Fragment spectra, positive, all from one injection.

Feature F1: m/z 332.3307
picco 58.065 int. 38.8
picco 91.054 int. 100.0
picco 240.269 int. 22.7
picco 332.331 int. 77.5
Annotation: [M]+ of C23H42N: Benzyl-dimethyl-tetradecylammonium, CCCCCCCCCCCCCC[N+](C)(C)Cc1ccccc1, or an isomer much like it. Likely class: Benzene and substituted derivatives. Estimated probability 0.97. RT = 0.3 min CE 50.
Annotated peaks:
- 58.065 C3H8N+
- 91.054 C7H7+
- 240.269 C16H34N+
- 332.331 precursor
Candidates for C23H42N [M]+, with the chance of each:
- Benzyl-dimethyl-tetradecylammonium, CCCCCCCCCCCCCC[N+](C)(C)Cc1ccccc1: 0.97
- none of these: 0.03

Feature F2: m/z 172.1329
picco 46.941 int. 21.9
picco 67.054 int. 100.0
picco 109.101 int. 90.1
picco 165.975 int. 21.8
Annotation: The ion is C9H18NO2+. Estimated probability 0.99. RT = 0.1 min CE 50.
Annotated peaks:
- 67.054 C5H7+
- 109.101 C8H13+

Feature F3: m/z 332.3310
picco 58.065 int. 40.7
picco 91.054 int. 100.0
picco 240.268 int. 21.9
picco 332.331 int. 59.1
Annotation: [M]+ of C23H42N: Benzyl-dimethyl-tetradecylammonium, CCCCCCCCCCCCCC[N+](C)(C)Cc1ccccc1, or an isomer much like it. Likely class: Benzene and substituted derivatives. Estimated probability 0.97. RT = 0.0 min CE 50.
Annotated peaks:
- 58.065 C3H8N+
- 91.054 C7H7+
- 240.268 C16H34N+
- 332.331 precursor
Candidates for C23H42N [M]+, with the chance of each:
- Benzyl-dimethyl-tetradecylammonium, CCCCCCCCCCCCCC[N+](C)(C)Cc1ccccc1: 0.97
- none of these: 0.03

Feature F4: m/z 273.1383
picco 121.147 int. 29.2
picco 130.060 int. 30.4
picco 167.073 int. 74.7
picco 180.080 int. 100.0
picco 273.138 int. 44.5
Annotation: The ion is C19H17N2+. Estimated probability 0.97. RT = 0.1 min CE 50.
Annotated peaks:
- 167.073 C12H9N+•
- 180.080 C13H10N+
- 273.138 precursor

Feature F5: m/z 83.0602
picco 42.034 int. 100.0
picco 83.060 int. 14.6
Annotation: The ion is C4H7N2+. Estimated probability 0.97. RT = 0.0 min CE 50.
Annotated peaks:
- 42.034 C2H4N+
- 83.060 precursor

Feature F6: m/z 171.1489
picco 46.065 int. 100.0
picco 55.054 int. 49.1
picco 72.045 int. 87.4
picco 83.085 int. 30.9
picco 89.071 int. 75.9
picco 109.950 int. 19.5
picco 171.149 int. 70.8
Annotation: 3-Cyclohexyl-1,1-dimethylurea, CN(C)C(=O)NC1CCCCC1; C9H18N2O, [M+H]+. No standard was run. Likely class: Organic carbonic acids and derivatives. Estimated probability 0.92. RT = 0.3 min CE 50.
Annotated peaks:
- 46.065 C2H8N+
- 55.054 C4H7+
- 72.045 C3H6NO+
- 83.085 C6H11+ (piece *C1CCCCC1)
- 89.071 C3H9N2O+
- 171.149 precursor
Candidates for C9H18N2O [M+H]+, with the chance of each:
- 3-Cyclohexyl-1,1-dimethylurea, CN(C)C(=O)NC1CCCCC1: 0.92
- none of these: 0.08

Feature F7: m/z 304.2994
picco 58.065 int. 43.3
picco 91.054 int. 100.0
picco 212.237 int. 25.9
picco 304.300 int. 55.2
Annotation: [M]+ of C21H38N: Benzododecinium, CCCCCCCCCCCC[N+](C)(C)Cc1ccccc1, or an isomer much like it. Likely class: Benzene and substituted derivatives. Estimated probability 0.97. RT = 0.3 min CE 50.
Annotated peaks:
- 58.065 C3H8N+
- 91.054 C7H7+
- 212.237 C14H30N+
- 304.300 precursor
Candidates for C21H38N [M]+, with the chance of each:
- Benzododecinium, CCCCCCCCCCCC[N+](C)(C)Cc1ccccc1: 0.97
- none of these: 0.03

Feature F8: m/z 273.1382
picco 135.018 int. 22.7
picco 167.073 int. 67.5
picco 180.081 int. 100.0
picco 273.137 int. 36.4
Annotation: The ion is C19H17N2+. Estimated probability 0.91. RT = 0.2 min CE 50.
Annotated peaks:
- 167.073 C12H9N+•
- 180.081 C13H10N+
- 273.137 precursor
Candidates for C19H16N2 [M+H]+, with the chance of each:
- N,N'-diphenylbenzenecarboximidamide, c1ccc(N=C(Nc2ccccc2)c2ccccc2)cc1: 0.28
- N-(benzhydrylideneamino)aniline, c1ccc(NN=C(c2ccccc2)c2ccccc2)cc1: 0.07
- none of these: 0.65

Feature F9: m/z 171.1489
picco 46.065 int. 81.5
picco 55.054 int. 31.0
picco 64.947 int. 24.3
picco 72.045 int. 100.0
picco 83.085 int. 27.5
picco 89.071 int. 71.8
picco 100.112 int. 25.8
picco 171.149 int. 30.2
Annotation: 3-Cyclohexyl-1,1-dimethylurea, CN(C)C(=O)NC1CCCCC1; C9H18N2O, [M+H]+. No standard was run. Likely class: Organic carbonic acids and derivatives. Estimated probability 0.91. RT = 0.0 min CE 50.
Annotated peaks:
- 46.065 C2H8N+
- 55.054 C4H7+
- 72.045 C3H6NO+
- 83.085 C6H11+ (piece *C1CCCCC1)
- 89.071 C3H9N2O+
- 100.112 C6H14N+ (piece *NC1CCCCC1)
- 171.149 precursor
Candidates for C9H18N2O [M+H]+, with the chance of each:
- 3-Cyclohexyl-1,1-dimethylurea, CN(C)C(=O)NC1CCCCC1: 0.91
- none of these: 0.09

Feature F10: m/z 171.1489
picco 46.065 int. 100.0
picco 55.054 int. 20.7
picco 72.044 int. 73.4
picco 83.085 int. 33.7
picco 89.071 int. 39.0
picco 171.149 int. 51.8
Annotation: 3-Cyclohexyl-1,1-dimethylurea, CN(C)C(=O)NC1CCCCC1; C9H18N2O, [M+H]+. No standard was run. Likely class: Organic carbonic acids and derivatives. Estimated probability 0.92. RT = 0.2 min CE 50.
Annotated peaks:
- 46.065 C2H8N+
- 55.054 C4H7+
- 72.044 C3H6NO+
- 83.085 C6H11+ (piece *C1CCCCC1)
- 89.071 C3H9N2O+
- 171.149 precursor
Candidates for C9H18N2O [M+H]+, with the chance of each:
- 3-Cyclohexyl-1,1-dimethylurea, CN(C)C(=O)NC1CCCCC1: 0.92
- none of these: 0.08

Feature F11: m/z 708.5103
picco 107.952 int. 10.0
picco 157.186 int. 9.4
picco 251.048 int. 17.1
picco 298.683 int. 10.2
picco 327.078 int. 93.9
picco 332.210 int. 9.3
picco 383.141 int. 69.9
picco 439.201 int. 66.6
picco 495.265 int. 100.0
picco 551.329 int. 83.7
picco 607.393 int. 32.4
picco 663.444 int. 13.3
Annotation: No confident match or formula. RT = 0.0 min CE 50.

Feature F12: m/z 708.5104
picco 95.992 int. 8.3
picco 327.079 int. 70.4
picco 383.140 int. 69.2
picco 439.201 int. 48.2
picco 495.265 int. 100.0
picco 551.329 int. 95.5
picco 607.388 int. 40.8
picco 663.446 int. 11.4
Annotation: Unknown. RT = 0.3 min CE 50.

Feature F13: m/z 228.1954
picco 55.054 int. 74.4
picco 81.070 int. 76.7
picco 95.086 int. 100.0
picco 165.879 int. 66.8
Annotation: The ion is C13H26NO2+. Estimated probability 1.00. RT = 0.2 min CE 50.
Annotated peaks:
- 55.054 C4H7+
- 81.070 C6H9+
- 95.086 C7H11+
Candidates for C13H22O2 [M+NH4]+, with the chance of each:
- Neryl propionate, CCC(=O)OCC=C(C)CCC=C(C)C: 0.35
- none of these: 0.65

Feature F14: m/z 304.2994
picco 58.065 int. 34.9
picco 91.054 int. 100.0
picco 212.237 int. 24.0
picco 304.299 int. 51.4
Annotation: [M]+ of C21H38N: Benzododecinium, CCCCCCCCCCCC[N+](C)(C)Cc1ccccc1, or an isomer much like it. Likely class: Benzene and substituted derivatives. Estimated probability 0.97. RT = 0.1 min CE 50.
Annotated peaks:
- 58.065 C3H8N+
- 91.054 C7H7+
- 212.237 C14H30N+
- 304.299 precursor
Candidates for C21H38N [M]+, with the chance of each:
- Benzododecinium, CCCCCCCCCCCC[N+](C)(C)Cc1ccccc1: 0.97
- none of these: 0.03

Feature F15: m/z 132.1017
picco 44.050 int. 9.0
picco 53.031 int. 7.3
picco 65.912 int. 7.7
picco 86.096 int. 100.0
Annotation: Ion C6H14NO2+, likely [M+H]+ of C6H13NO2; structure open. Likely class: Carboxylic acids and derivatives. Estimated probability 0.90. RT = 0.0 min CE 50.
Annotated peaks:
- 44.050 C2H6N+
- 86.096 C5H12N+
Candidates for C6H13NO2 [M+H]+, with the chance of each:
- Leucine, CC(C)CC(N)C(=O)O: 0.34
- none of these: 0.66

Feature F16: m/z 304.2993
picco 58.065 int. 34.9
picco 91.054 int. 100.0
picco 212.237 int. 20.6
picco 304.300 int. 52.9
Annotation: [M]+ of C21H38N: Benzododecinium, CCCCCCCCCCCC[N+](C)(C)Cc1ccccc1, or an isomer much like it. Likely class: Benzene and substituted derivatives. Estimated probability 0.97. RT = 0.2 min CE 50.
Annotated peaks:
- 58.065 C3H8N+
- 91.054 C7H7+
- 212.237 C14H30N+
- 304.300 precursor
Candidates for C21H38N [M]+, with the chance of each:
- Benzododecinium, CCCCCCCCCCCC[N+](C)(C)Cc1ccccc1: 0.97
- none of these: 0.03

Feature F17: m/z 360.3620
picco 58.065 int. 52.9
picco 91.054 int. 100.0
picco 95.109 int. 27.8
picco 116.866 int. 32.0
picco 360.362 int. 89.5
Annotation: The ion is C25H46N+. Likely class: Benzene and substituted derivatives. Estimated probability 0.98. RT = 0.1 min CE 50.
Annotated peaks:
- 58.065 C3H8N+
- 91.054 C7H7+
- 360.362 precursor

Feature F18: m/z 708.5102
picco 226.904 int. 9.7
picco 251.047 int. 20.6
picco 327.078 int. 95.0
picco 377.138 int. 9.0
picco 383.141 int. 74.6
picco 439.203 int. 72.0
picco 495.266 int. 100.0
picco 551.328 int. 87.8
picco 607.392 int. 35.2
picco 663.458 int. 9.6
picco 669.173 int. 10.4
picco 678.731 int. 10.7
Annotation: No confident match or formula. RT = 0.2 min CE 50.

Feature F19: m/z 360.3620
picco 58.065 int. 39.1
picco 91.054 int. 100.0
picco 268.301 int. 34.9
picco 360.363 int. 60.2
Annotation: [M]+ of C25H46N: Cetalkonium, CCCCCCCCCCCCCCCC[N+](C)(C)Cc1ccccc1, or an isomer much like it. Likely class: Benzene and substituted derivatives. Estimated probability 0.97. RT = 0.3 min CE 50.
Annotated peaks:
- 58.065 C3H8N+
- 91.054 C7H7+
- 360.363 precursor
Candidates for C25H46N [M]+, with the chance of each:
- Cetalkonium, CCCCCCCCCCCCCCCC[N+](C)(C)Cc1ccccc1: 0.48
- none of these: 0.52

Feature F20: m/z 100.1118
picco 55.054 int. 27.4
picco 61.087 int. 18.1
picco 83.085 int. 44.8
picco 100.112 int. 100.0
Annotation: The ion is C6H14N+. Estimated probability 1.00. RT = 0.2 min CE 50.
Annotated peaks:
- 55.054 C4H7+
- 83.085 C6H11+
- 100.112 precursor

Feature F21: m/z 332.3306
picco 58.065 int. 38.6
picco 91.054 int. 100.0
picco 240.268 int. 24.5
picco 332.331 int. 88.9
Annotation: [M]+ of C23H42N: Benzyl-dimethyl-tetradecylammonium, CCCCCCCCCCCCCC[N+](C)(C)Cc1ccccc1, or an isomer much like it. Likely class: Benzene and substituted derivatives. Estimated probability 0.97. RT = 0.2 min CE 50.
Annotated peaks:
- 58.065 C3H8N+
- 91.054 C7H7+
- 240.268 C16H34N+
- 332.331 precursor
Candidates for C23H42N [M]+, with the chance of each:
- Benzyl-dimethyl-tetradecylammonium, CCCCCCCCCCCCCC[N+](C)(C)Cc1ccccc1: 0.97
- none of these: 0.03

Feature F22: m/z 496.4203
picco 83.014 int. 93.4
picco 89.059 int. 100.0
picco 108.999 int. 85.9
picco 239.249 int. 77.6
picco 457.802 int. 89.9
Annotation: Unknown. RT = 0.1 min CE 50.

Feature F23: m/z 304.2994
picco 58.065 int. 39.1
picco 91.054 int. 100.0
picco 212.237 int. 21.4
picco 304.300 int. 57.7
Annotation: [M]+ of C21H38N: Benzododecinium, CCCCCCCCCCCC[N+](C)(C)Cc1ccccc1, or an isomer much like it. Likely class: Benzene and substituted derivatives. Estimated probability 0.97. RT = 0.0 min CE 50.
Annotated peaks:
- 58.065 C3H8N+
- 91.054 C7H7+
- 212.237 C14H30N+
- 304.300 precursor
Candidates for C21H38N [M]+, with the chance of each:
- Benzododecinium, CCCCCCCCCCCC[N+](C)(C)Cc1ccccc1: 0.97
- none of these: 0.03

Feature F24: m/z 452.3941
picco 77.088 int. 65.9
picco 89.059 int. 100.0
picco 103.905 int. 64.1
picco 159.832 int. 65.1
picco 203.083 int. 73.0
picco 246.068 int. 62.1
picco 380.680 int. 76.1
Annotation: Unassigned. RT = 0.1 min CE 50.

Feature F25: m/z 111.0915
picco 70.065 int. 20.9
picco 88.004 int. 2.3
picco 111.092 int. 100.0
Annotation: The ion is C6H11N2+. Estimated probability 0.99. RT = 0.3 min CE 50.
Annotated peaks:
- 70.065 C4H8N+
- 111.092 precursor

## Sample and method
Organism or sample type: Homo sapiens (uninfected)
MS platform: Thermo Orbitrap Exploris 240
Sample metadata: material: red blood cells; time: 12 h; health: uninfected; dose: 41 µM; chromatography: HILIC; Atlantis Premier BEH Z-HILIC (100 x 2.1mm, 1.7um)
Project: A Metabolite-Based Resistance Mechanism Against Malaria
